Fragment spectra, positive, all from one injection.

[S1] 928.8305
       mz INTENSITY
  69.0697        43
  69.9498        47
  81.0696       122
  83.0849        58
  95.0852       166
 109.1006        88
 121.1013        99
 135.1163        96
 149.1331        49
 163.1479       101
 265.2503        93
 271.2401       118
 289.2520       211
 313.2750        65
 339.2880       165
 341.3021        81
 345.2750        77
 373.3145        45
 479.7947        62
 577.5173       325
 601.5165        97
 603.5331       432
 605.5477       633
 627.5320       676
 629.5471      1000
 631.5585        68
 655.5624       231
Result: [M+NH4]+ of TG 56:4, C59H106O6 (rule-based lipid annotation).
Assigned peaks: 69.0697 C5H9+ | 81.0696 C6H9+ | 83.0849 C6H11+ | 95.0852 C7H11+ | 109.1006 C8H13+ | 121.1013 C9H13+ | 135.1163 C10H15+ | 163.1479 C12H19+ | 271.2401 C20H31+ | 289.2520 C20H33O+ | 339.2880 C21H39O3+ | 577.5173 C37H69O4+ | 601.5165 C39H69O4+ | 603.5331 C39H71O4+ | 605.5477 C39H73O4+ | 627.5320 C41H71O4+ | 629.5471 C41H73O4+ | 655.5624 C43H75O4+

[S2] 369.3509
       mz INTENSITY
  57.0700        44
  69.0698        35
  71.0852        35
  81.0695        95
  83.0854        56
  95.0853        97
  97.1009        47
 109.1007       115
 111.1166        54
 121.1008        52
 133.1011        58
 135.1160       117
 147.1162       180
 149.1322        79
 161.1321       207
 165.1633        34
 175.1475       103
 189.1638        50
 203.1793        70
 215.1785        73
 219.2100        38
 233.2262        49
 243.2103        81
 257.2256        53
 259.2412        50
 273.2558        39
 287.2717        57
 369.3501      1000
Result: The ion is C27H45+. Class: Steroids and steroid derivatives.
Assigned peaks: 57.0700 C4H9+ | 69.0698 C5H9+ | 71.0852 C5H11+ | 81.0695 C6H9+ | 83.0854 C6H11+ | 95.0853 C7H11+ | 97.1009 C7H13+ | 109.1007 C8H13+ | 111.1166 C8H15+ | 121.1008 C9H13+ | 133.1011 C10H13+ | 135.1160 C10H15+ | 147.1162 C11H15+ | 149.1322 C11H17+ | 161.1321 C12H17+ | 165.1633 C12H21+ | 175.1475 C13H19+ (loss of C14H26) | 189.1638 C14H21+ (loss of C13H24) | 203.1793 C15H23+ (loss of C12H22) | 215.1785 C16H23+ (loss of C11H22) | 219.2100 C16H27+ (loss of C11H18) | 233.2262 C17H29+ (loss of C10H16) | 243.2103 C18H27+ (loss of C9H18) | 257.2256 C19H29+ (loss of C8H16) | 259.2412 C19H31+ (loss of C8H14) | 273.2558 C20H33+ (loss of C7H12) | 287.2717 C21H35+ (loss of C6H10) | 369.3501 C27H45+ precursor

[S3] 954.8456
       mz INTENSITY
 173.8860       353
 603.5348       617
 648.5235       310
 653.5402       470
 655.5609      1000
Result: Lipid: TG 58:5 (C61H108O6, [M+NH4]+).
Assigned peaks: 603.5348 C39H71O4+ | 655.5609 C43H75O4+

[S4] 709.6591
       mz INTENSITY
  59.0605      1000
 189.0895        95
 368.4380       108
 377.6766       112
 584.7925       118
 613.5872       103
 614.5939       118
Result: The ion is C47H85N2O2+. Another ion of the same compound would help confirm this.
Assigned peaks: 59.0605 C2H7N2+ | 189.0895 C12H13O2+ | 613.5872 C42H77O2+ (loss of C5H8N2)

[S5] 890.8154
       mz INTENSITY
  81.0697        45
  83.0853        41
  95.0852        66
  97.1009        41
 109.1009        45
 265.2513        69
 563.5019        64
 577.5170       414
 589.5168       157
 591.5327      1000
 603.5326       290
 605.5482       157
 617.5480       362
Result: Level 3: TG 53:2 | C56H104O6 | [M+NH4]+.
Assigned peaks: 81.0697 C6H9+ | 83.0853 C6H11+ | 95.0852 C7H11+ | 97.1009 C7H13+ | 109.1009 C8H13+ | 265.2513 C18H33O+ | 563.5019 C36H67O4+ | 577.5170 C37H69O4+ | 589.5168 C38H69O4+ | 591.5327 C38H71O4+ | 603.5326 C39H71O4+ | 605.5482 C39H73O4+ | 617.5480 C40H73O4+

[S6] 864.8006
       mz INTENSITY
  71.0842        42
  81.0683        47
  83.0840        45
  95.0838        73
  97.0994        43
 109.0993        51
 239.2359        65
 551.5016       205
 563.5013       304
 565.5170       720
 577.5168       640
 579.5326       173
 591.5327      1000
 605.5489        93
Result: Lipid: TG 51:1 (C54H102O6, [M+NH4]+).
Assigned peaks: 239.2359 C16H31O+ | 551.5016 C35H67O4+ | 563.5013 C36H67O4+ | 565.5170 C36H69O4+ | 577.5168 C37H69O4+ | 579.5326 C37H71O4+ | 591.5327 C38H71O4+ | 605.5489 C39H73O4+

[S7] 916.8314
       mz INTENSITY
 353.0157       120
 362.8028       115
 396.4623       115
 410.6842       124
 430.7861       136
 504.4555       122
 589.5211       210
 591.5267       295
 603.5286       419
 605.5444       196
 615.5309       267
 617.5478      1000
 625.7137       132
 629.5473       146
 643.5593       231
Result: Lipid: TG 55:3 (C58H106O6, [M+NH4]+).
Assigned peaks: 615.5309 C40H71O4+ | 617.5478 C40H73O4+ | 629.5473 C41H73O4+

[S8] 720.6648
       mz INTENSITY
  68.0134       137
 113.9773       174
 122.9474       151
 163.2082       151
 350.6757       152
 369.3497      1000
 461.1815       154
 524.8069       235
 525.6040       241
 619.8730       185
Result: Fragments are those of a cholesteryl ester. Mass fits CE 22:3, C49H82O2, as [M+NH4]+.
Assigned peaks: 68.0134 C3H2NO+ | 369.3497 C27H45+

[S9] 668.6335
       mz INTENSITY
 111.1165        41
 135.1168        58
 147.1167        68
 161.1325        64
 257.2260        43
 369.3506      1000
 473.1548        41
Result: Lipid: CE 18:1 (C45H78O2, [M+NH4]+).
Assigned peaks: 111.1165 C8H15+ | 135.1168 C10H15+ | 147.1167 C11H15+ | 161.1325 C12H17+ | 257.2260 C19H29+ | 369.3506 C27H45+

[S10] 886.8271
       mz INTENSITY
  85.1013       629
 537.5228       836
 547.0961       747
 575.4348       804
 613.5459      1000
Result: No annotation.

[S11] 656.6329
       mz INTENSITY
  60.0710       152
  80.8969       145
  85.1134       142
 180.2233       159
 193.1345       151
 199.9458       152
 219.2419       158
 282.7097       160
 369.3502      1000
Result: Fragments are those of a cholesteryl ester. Mass fits CE 17:0, C44H78O2, as [M+NH4]+. Branching and the place of the chain on the backbone are not determined.
Assigned peaks: 369.3502 C27H45+

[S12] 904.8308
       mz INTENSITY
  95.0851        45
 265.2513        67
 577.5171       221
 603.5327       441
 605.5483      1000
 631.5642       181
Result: Lipid: TG 54:2 (C57H106O6, [M+NH4]+). Only the total of carbons and double bonds is known.
Assigned peaks: 95.0851 C7H11+ | 265.2513 C18H33O+ | 577.5171 C37H69O4+ | 603.5327 C39H71O4+ | 605.5483 C39H73O4+ | 631.5642 C41H75O4+

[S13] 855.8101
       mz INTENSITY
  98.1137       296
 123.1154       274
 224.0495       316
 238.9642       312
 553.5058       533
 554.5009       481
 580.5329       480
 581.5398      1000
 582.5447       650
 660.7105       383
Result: No annotation.

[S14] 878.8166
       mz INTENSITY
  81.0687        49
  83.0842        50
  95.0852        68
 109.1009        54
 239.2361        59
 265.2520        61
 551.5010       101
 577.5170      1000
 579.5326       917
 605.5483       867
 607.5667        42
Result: [M+NH4]+ of TG 52:1, C55H104O6 (rule-based lipid annotation). Only the total of carbons and double bonds is known.
Assigned peaks: 81.0687 C6H9+ | 95.0852 C7H11+ | 109.1009 C8H13+ | 239.2361 C16H31O+ | 265.2520 C18H33O+ | 551.5010 C35H67O4+ | 577.5170 C37H69O4+ | 579.5326 C37H71O4+ | 605.5483 C39H73O4+ | 607.5667 C39H75O4+

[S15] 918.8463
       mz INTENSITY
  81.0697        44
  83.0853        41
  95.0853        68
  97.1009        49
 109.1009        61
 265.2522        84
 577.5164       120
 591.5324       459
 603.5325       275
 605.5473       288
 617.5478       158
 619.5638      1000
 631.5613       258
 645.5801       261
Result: triacylglycerol; TG 55:2; C58H108O6; [M+NH4]+. Only the total of carbons and double bonds is known.
Assigned peaks: 81.0697 C6H9+ | 83.0853 C6H11+ | 95.0853 C7H11+ | 97.1009 C7H13+ | 109.1009 C8H13+ | 265.2522 C18H33O+ | 577.5164 C37H69O4+ | 591.5324 C38H71O4+ | 603.5325 C39H71O4+ | 605.5473 C39H73O4+ | 617.5478 C40H73O4+ | 619.5638 C40H75O4+ | 631.5613 C41H75O4+ | 645.5801 C42H77O4+

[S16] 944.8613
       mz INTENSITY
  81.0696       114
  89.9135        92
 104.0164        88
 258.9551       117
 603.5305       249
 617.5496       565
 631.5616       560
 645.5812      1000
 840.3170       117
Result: [M+NH4]+ of TG 57:3, C60H110O6 (rule-based lipid annotation). Sum composition; the individual chains are not resolved.
Assigned peaks: 81.0696 C6H9+ | 603.5305 C39H71O4+ | 617.5496 C40H73O4+ | 631.5616 C41H75O4+ | 645.5812 C42H77O4+

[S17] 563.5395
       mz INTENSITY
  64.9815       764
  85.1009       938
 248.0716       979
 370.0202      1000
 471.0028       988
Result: No annotation.

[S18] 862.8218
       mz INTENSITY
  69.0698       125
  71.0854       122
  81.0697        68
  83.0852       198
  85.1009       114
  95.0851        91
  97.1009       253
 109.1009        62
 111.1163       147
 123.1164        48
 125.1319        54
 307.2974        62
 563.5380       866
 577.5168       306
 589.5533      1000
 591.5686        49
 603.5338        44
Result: Likely formula C55H104O5 ([M+NH4]+, ion C55H108NO5+).
Assigned peaks: 69.0698 C5H9+ | 71.0854 C5H11+ | 81.0697 C6H9+ | 83.0852 C6H11+ | 85.1009 C6H13+ | 95.0851 C7H11+ | 97.1009 C7H13+ | 109.1009 C8H13+ | 111.1163 C8H15+ | 123.1164 C9H15+ | 125.1319 C9H17+ | 307.2974 C21H39O+ | 563.5380 C37H71O3+ | 577.5168 C37H69O4+ | 589.5533 C39H73O3+ | 591.5686 C39H75O3+

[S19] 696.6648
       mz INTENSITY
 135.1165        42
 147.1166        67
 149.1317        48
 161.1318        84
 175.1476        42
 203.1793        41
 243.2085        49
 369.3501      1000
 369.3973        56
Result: Fragments are those of a cholesteryl ester. Mass fits CE 20:1, C47H82O2, as [M+NH4]+.
Assigned peaks: 135.1165 C10H15+ | 147.1166 C11H15+ | 149.1317 C11H17+ | 161.1318 C12H17+ | 175.1476 C13H19+ | 203.1793 C15H23+ | 369.3501 C27H45+

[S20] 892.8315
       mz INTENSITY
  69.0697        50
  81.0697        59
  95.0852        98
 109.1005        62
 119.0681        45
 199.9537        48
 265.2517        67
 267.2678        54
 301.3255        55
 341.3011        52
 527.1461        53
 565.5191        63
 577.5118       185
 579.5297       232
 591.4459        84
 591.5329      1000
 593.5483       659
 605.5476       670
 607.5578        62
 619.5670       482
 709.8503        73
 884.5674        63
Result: Level 3: TG 53:1 | C56H106O6 | [M+NH4]+. Only the total of carbons and double bonds is known.
Assigned peaks: 69.0697 C5H9+ | 81.0697 C6H9+ | 95.0852 C7H11+ | 109.1005 C8H13+ | 265.2517 C18H33O+ | 267.2678 C18H35O+ | 565.5191 C36H69O4+ | 591.5329 C38H71O4+ | 593.5483 C38H73O4+ | 605.5476 C39H73O4+

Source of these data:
Sample origin: Homo sapiens
Instrument: Thermo Q Exactive Orbitrap
Sample metadata: strain: CWR22res; genotype: empty vector control; material: prostate cancer cells; extract: butanol-methanol 1:1; condition: CWR22res_EV; chromatography: Reversed phase; Acquity CSH C18 (100 x 2.1mm, 1.7um)
Project: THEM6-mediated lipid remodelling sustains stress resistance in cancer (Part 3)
